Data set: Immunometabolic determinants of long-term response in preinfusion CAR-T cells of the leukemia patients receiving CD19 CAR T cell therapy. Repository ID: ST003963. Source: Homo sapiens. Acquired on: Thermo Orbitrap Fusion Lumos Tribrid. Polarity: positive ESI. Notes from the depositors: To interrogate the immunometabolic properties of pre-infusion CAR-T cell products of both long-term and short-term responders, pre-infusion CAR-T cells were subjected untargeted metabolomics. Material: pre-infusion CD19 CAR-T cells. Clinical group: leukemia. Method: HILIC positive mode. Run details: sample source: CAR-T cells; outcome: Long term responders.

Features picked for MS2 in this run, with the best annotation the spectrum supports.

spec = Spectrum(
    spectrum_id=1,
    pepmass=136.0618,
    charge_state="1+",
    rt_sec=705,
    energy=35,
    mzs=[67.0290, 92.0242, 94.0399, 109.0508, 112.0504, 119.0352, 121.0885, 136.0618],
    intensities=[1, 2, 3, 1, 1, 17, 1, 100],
    ion=["C3H3N2+ loss of C2H3N3", "C4H2N3+ loss of CH4N2", "C4H4N3+ loss of CH2N2", "C4H5N4+ loss of HCN", "", "C5H3N4+ loss of NH3", "", "C5H6N5+ precursor"]
)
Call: [M+H]+ of Adenine (C5H5N5); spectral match. Nc1ncnc2[nH]cnc12

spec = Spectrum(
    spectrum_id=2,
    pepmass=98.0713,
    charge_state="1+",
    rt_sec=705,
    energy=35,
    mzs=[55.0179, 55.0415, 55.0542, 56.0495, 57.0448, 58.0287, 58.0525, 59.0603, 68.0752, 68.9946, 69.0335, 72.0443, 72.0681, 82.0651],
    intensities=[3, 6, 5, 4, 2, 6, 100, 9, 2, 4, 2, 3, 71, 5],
    ion=["", "", "", "", "", "", "", "C2H7N2+ loss of C2HN", "", "", "", "", "", ""]
)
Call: Composition C4H8N3+; not identified further. Confidence 0.99.

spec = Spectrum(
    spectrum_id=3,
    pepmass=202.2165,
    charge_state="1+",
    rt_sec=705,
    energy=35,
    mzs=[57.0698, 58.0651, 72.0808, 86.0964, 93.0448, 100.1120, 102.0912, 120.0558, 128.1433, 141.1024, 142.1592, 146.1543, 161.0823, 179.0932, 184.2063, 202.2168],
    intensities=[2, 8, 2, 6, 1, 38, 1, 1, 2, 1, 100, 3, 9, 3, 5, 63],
    ion=["", "C3H8N+", "", "C5H12N+", "", "C6H14N+", "", "", "", "", "C9H20N+ loss of C3H8O", "", "", "", "C12H26N+ loss of H2O", "C12H28NO+ precursor"]
)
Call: Likely formula C12H27NO ([M+H]+, ion C12H28NO+). Confidence 0.97.
Structure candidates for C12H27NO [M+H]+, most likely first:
0.17 4-(dibutylamino)butan-2-ol, CCCCN(CCCC)CCC(C)O (in silico)
0.83 other
